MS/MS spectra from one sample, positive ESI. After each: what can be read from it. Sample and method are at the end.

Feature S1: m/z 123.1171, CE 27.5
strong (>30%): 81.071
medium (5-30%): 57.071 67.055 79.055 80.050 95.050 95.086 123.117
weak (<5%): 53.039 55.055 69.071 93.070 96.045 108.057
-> The ion is C9H15+. Estimated probability 1.00.
Fragment ions: 55.055 C4H7+ (loss of C5H8); 57.071 C4H9+ (loss of C5H6); 67.055 C5H7+ (loss of C4H8); 79.055 C6H7+ (loss of C3H8); 81.071 C6H9+ (loss of C3H6); 95.086 C7H11+ (loss of C2H4); 123.117 precursor

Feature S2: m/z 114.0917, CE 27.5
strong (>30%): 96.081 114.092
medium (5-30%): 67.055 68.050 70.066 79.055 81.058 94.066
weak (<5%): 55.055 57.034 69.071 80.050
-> C6H12NO+; most likely C6H11NO as [M+H]+. No structure assigned. Estimated probability 0.97.
Fragment ions: 67.055 C5H7+ (loss of CH5NO); 68.050 C4H6N+ (loss of C2H6O); 70.066 C4H8N+ (loss of C2H4O); 79.055 C6H7+ (loss of H2O + NH3); 96.081 C6H10N+ (loss of H2O); 114.092 precursor
Possible structures for C6H11NO [M+H]+ (probability): 1-(prop-2-enylamino)propan-2-one, C=CCNCC(C)=O (24%); not listed (76%)

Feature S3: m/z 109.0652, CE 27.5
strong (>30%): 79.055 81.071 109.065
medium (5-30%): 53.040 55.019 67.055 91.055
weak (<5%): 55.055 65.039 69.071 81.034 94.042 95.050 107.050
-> C7H9O+; most likely C7H8O as [M+H]+. No structure assigned. Estimated probability 0.97.
Fragment ions: 53.040 C4H5+ (loss of C3H4O); 55.019 C3H3O+ (loss of C4H6); 55.055 C4H7+ (loss of C3H2O); 65.039 C5H5+ (loss of C2H4O); 67.055 C5H7+ (loss of C2H2O); 79.055 C6H7+ (loss of CH2O); 81.034 C5H5O+ (loss of C2H4); 81.071 C6H9+ (loss of CO); 91.055 C7H7+ (loss of H2O); 94.042 C6H6O+•; 109.065 precursor

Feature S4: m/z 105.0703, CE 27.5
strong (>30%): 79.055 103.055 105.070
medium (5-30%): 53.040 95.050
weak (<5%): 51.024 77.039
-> The ion is C8H9+. Estimated probability 1.00.
Fragment ions: 53.040 C4H5+ (loss of C4H4); 77.039 C6H5+ (loss of C2H4); 79.055 C6H7+ (loss of C2H2); 105.070 precursor

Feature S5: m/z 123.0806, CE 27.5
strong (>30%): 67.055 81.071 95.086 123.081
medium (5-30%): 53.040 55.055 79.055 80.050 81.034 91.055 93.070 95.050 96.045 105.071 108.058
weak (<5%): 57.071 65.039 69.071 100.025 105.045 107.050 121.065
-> C8H11O+; most likely C8H10O as [M+H]+. No structure assigned. Estimated probability 0.95.
Fragment ions: 53.040 C4H5+ (loss of C4H6O); 55.055 C4H7+ (loss of C4H4O); 65.039 C5H5+ (loss of C3H6O); 67.055 C5H7+ (loss of C3H4O); 79.055 C6H7+ (loss of C2H4O); 81.034 C5H5O+ (loss of C3H6); 81.071 C6H9+ (loss of C2H2O); 91.055 C7H7+ (loss of CH4O); 93.070 C7H9+ (loss of CH2O); 95.050 C6H7O+ (loss of C2H4); 95.086 C7H11+ (loss of CO); 105.071 C8H9+ (loss of H2O); 107.050 C7H7O+ (loss of CH4); 108.058 C7H8O+•; 123.081 precursor
Possible structures for C8H10O [M+H]+ (probability): 3,4-Xylenol, Cc1ccc(O)cc1C (6%); 2-Methylbenzyl alcohol, Cc1ccccc1CO (4%); 2,4-dimethylphenol, Cc1ccc(O)c(C)c1 (4%); 4-Ethylphenol, CCc1ccc(O)cc1 (4%); 2,6-Xylenol, Cc1cccc(C)c1O (4%); not listed (78%)

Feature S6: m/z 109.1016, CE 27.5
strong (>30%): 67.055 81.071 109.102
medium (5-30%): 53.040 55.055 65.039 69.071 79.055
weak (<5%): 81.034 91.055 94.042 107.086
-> The ion is C8H13+. Estimated probability 1.00.
Fragment ions: 53.040 C4H5+ (loss of C4H8); 55.055 C4H7+ (loss of C4H6); 65.039 C5H5+ (loss of C3H8); 67.055 C5H7+ (loss of C3H6); 69.071 C5H9+ (loss of C3H4); 79.055 C6H7+ (loss of C2H6); 81.071 C6H9+ (loss of C2H4); 109.102 precursor

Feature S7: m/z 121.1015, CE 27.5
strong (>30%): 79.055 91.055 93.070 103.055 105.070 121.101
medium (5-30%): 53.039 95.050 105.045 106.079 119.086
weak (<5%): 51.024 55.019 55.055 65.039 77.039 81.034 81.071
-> The ion is C9H13+. Estimated probability 1.00.
Fragment ions: 53.039 C4H5+ (loss of C5H8); 77.039 C6H5+ (loss of C3H8); 79.055 C6H7+ (loss of C3H6); 91.055 C7H7+ (loss of C2H6); 93.070 C7H9+ (loss of C2H4); 105.070 C8H9+ (loss of CH4); 121.101 precursor
Possible structures for C9H14O [M+H-H2O]+ (probability): 2-methylocta-3,5,7-trien-2-ol, C=CC=CC=CC(C)(C)O (12%); nona-3,5,7-trien-2-ol, CC=CC=CC=CC(C)O (9%); 2,6-dimethylhept-5-en-3-yn-2-ol, CC(C)=CC#CC(C)(C)O (4%); not listed (75%)

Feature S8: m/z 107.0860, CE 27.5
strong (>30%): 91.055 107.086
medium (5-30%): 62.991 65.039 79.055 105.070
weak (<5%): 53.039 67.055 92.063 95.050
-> The ion is C8H11+. Estimated probability 1.00.
Fragment ions: 65.039 C5H5+ (loss of C3H6); 67.055 C5H7+ (loss of C3H4); 79.055 C6H7+ (loss of C2H4); 91.055 C7H7+ (loss of CH4); 107.086 precursor
Possible structures for C8H12O [M+H-H2O]+ (probability): 2,5-dimethylcyclohexa-2,4-dien-1-ol, CC1=CC=C(C)C(O)C1 (7%); 1,5-dimethylcyclohexa-2,4-dien-1-ol, CC1=CC=CC(C)(O)C1 (6%); 1,4-dimethylcyclohexa-2,4-dien-1-ol, CC1=CCC(C)(O)C=C1 (5%); not listed (82%)

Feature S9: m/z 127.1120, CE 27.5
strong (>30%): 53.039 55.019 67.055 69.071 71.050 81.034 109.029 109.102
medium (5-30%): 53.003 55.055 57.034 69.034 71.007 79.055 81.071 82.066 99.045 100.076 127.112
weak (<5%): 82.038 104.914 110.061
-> The ion is C8H15O+. Estimated probability 1.00.
Fragment ions: 53.039 C4H5+ (loss of C4H10O); 55.019 C3H3O+ (loss of C5H12); 55.055 C4H7+ (loss of C4H8O); 57.034 C3H5O+ (loss of C5H10); 67.055 C5H7+ (loss of C3H8O); 69.034 C4H5O+ (loss of C4H10); 69.071 C5H9+ (loss of C3H6O); 71.050 C4H7O+ (loss of C4H8); 79.055 C6H7+ (loss of C2H8O); 81.071 C6H9+ (loss of C2H6O); 109.102 C8H13+ (loss of H2O); 127.112 precursor

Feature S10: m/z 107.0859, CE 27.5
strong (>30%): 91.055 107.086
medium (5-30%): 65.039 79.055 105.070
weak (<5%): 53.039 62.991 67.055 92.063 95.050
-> The ion is C8H11+. Estimated probability 1.00.
Fragment ions: 65.039 C5H5+ (loss of C3H6); 67.055 C5H7+ (loss of C3H4); 79.055 C6H7+ (loss of C2H4); 91.055 C7H7+ (loss of CH4); 107.086 precursor
Possible structures for C8H12O [M+H-H2O]+ (probability): 2,5-dimethylcyclohexa-2,4-dien-1-ol, CC1=CC=C(C)C(O)C1 (7%); 1,5-dimethylcyclohexa-2,4-dien-1-ol, CC1=CC=CC(C)(O)C1 (6%); 1,4-dimethylcyclohexa-2,4-dien-1-ol, CC1=CCC(C)(O)C=C1 (5%); not listed (82%)

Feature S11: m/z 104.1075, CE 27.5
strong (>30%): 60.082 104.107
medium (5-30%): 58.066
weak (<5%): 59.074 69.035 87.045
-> Best structure, with high confidence: Choline, C[N+](C)(C)CCO (C5H14NO, [M]+). Estimated probability 0.93.
Fragment ions: 58.066 C3H8N+ dimethyliminium; 60.082 C3H10N+ protonated trimethylamine; 104.107 precursor
Possible structures for C5H14NO [M]+ (probability): Choline, C[N+](C)(C)CCO (93%); not listed (7%)

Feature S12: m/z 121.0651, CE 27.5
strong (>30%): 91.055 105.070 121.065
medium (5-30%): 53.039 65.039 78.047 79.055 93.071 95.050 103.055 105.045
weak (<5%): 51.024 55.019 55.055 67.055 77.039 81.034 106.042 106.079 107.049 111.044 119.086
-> The ion is C8H9O+. Estimated probability 1.00.
Fragment ions: 51.024 C4H3+ (loss of C4H6O); 53.039 C4H5+ (loss of C4H4O); 55.019 C3H3O+ (loss of C5H6); 65.039 C5H5+ (loss of C3H4O); 77.039 C6H5+ (loss of C2H4O); 78.047 C6H6+•; 79.055 C6H7+ (loss of C2H2O); 91.055 C7H7+ (loss of CH2O); 93.071 C7H9+ (loss of CO); 95.050 C6H7O+ (loss of C2H2); 103.055 C8H7+ (loss of H2O); 106.042 C7H6O+•; 121.065 precursor

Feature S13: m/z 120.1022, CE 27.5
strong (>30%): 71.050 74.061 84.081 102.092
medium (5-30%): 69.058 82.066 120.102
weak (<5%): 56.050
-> C5H14NO2+; most likely C5H13NO2 as [M+H]+. No structure assigned. Estimated probability 0.99.
Fragment ions: 71.050 C4H7O+ (loss of CH7NO); 74.061 C3H8NO+ (loss of C2H6O); 84.081 C5H10N+ (loss of 2 H2O); 102.092 C5H12NO+ (loss of H2O); 120.102 precursor
Possible structures for C5H13NO2 [M+H]+ (probability): 2-(methylamino)butane-1,4-diol, CNC(CO)CCO (in silico) (12%); not listed (88%)

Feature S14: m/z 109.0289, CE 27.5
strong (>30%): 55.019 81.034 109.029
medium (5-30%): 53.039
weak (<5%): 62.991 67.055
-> The ion is C6H5O2+. Estimated probability 1.00.
Fragment ions: 53.039 C4H5+ (loss of C2O2); 55.019 C3H3O+ (loss of C3H2O); 81.034 C5H5O+ (loss of CO); 109.029 precursor
Possible structures (probability): 1,4-benzoquinone, O=C1C=CC(=O)C=C1 as [M+H]+ (27%); 5-Hydroxymethyl-2-furancarboxaldehyde, O=Cc1ccc(CO)o1 as [M+H-H2O]+ (10%); 1,2-Benzoquinone, O=C1C=CC=CC1=O as [M+H]+ (6%); not listed (57%)

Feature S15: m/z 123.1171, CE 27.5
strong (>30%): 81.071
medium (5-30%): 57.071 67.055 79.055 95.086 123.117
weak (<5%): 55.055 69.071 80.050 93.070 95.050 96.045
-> The ion is C9H15+. Estimated probability 1.00.
Fragment ions: 55.055 C4H7+ (loss of C5H8); 57.071 C4H9+ (loss of C5H6); 67.055 C5H7+ (loss of C4H8); 79.055 C6H7+ (loss of C3H8); 81.071 C6H9+ (loss of C3H6); 95.086 C7H11+ (loss of C2H4); 123.117 precursor

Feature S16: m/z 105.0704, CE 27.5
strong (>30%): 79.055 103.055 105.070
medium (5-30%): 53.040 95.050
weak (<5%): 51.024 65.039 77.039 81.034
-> The ion is C8H9+. Estimated probability 1.00.
Fragment ions: 51.024 C4H3+ (loss of C4H6); 53.040 C4H5+ (loss of C4H4); 77.039 C6H5+ (loss of C2H4); 79.055 C6H7+ (loss of C2H2); 105.070 precursor

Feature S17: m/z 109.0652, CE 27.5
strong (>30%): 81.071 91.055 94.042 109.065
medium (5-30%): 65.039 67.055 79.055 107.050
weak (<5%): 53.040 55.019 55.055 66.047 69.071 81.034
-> C7H9O+; most likely C7H8O as [M+H]+. No structure assigned. Estimated probability 0.97.
Fragment ions: 53.040 C4H5+ (loss of C3H4O); 55.055 C4H7+ (loss of C3H2O); 65.039 C5H5+ (loss of C2H4O); 67.055 C5H7+ (loss of C2H2O); 79.055 C6H7+ (loss of CH2O); 81.034 C5H5O+ (loss of C2H4); 81.071 C6H9+ (loss of CO); 91.055 C7H7+ (loss of H2O); 94.042 C6H6O+•; 109.065 precursor

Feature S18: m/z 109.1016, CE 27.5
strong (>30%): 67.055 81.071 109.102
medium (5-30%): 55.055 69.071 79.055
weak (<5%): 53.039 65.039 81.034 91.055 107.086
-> The ion is C8H13+. Estimated probability 1.00.
Fragment ions: 53.039 C4H5+ (loss of C4H8); 55.055 C4H7+ (loss of C4H6); 65.039 C5H5+ (loss of C3H8); 67.055 C5H7+ (loss of C3H6); 69.071 C5H9+ (loss of C3H4); 79.055 C6H7+ (loss of C2H6); 81.071 C6H9+ (loss of C2H4); 109.102 precursor

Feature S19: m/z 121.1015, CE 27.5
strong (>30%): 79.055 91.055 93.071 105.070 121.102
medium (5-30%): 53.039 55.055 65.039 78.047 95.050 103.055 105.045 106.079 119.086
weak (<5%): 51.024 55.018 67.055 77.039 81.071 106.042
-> The ion is C9H13+. Estimated probability 0.96.
Fragment ions: 53.039 C4H5+ (loss of C5H8); 55.055 C4H7+ (loss of C5H6); 65.039 C5H5+ (loss of C4H8); 77.039 C6H5+ (loss of C3H8); 79.055 C6H7+ (loss of C3H6); 91.055 C7H7+ (loss of C2H6); 93.071 C7H9+ (loss of C2H4); 105.070 C8H9+ (loss of CH4); 121.102 precursor

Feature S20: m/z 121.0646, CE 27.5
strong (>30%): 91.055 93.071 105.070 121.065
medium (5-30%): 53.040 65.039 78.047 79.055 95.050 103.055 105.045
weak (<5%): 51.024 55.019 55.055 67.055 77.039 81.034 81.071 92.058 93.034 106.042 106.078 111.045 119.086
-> The ion is C8H9O+. Class: Benzene and substituted derivatives. Estimated probability 1.00.
Fragment ions: 51.024 C4H3+ (loss of C4H6O); 53.040 C4H5+ (loss of C4H4O); 55.019 C3H3O+ (loss of C5H6); 55.055 C4H7+ (loss of C4H2O); 65.039 C5H5+ (loss of C3H4O); 67.055 C5H7+ (loss of C3H2O); 77.039 C6H5+ (loss of C2H4O); 78.047 C6H6+•; 79.055 C6H7+ (loss of C2H2O); 91.055 C7H7+ (loss of CH2O); 93.071 C7H9+ (loss of CO); 95.050 C6H7O+ (loss of C2H2); 103.055 C8H7+ (loss of H2O); 121.065 precursor

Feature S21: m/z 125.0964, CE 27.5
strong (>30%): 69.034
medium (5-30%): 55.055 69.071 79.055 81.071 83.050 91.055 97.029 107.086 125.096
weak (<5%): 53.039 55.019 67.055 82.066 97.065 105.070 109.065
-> The ion is C8H13O+. Estimated probability 1.00.
Fragment ions: 55.055 C4H7+ (loss of C4H6O); 69.034 C4H5O+ (loss of C4H8); 69.071 C5H9+ (loss of C3H4O); 79.055 C6H7+ (loss of C2H6O); 81.071 C6H9+ (loss of C2H4O); 83.050 C5H7O+ (loss of C3H6); 91.055 C7H7+ (loss of CH6O); 97.065 C6H9O+ (loss of C2H4); 107.086 C8H11+ (loss of H2O); 125.096 precursor
Possible structures for C8H12O [M+H]+ (probability): 3,5-Dimethyl-2-cyclohexen-1-one, CC1=CC(=O)CC(C)C1 (7%); 2-methylhepta-2,5-dien-4-one, CC=CC(=O)C=C(C)C (3%); 3,4-dimethylcyclohex-2-en-1-one, CC1=CC(=O)CCC1C (3%); not listed (87%)

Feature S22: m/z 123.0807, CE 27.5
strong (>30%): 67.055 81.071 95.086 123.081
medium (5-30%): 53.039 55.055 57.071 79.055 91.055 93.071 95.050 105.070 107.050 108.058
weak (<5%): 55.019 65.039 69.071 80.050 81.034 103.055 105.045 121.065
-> C8H11O+; most likely C8H10O as [M+H]+. No structure assigned. Class: Phenols. Estimated probability 0.95.
Fragment ions: 53.039 C4H5+ (loss of C4H6O); 55.055 C4H7+ (loss of C4H4O); 57.071 C4H9+ (loss of C4H2O); 67.055 C5H7+ (loss of C3H4O); 79.055 C6H7+ (loss of C2H4O); 81.071 C6H9+ (loss of C2H2O); 91.055 C7H7+ (loss of CH4O); 93.071 C7H9+ (loss of CH2O); 95.050 C6H7O+ (loss of C2H4); 95.086 C7H11+ (loss of CO); 105.070 C8H9+ (loss of H2O); 107.050 C7H7O+ (loss of CH4); 108.058 C7H8O+•; 123.081 precursor
Possible structures for C8H10O [M+H]+ (probability): 3,4-Xylenol, Cc1ccc(O)cc1C (6%); 2-Methylbenzyl alcohol, Cc1ccccc1CO (4%); 2,4-dimethylphenol, Cc1ccc(O)c(C)c1 (4%); 4-Ethylphenol, CCc1ccc(O)cc1 (4%); 2,6-Xylenol, Cc1cccc(C)c1O (4%); not listed (78%)

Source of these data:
Source given for the study: Laurus nobilis
Mass spectrometer: Q Exactive
Data set: Reference metabolome of Laurus nobilis, several tissues, redundant spectra removed
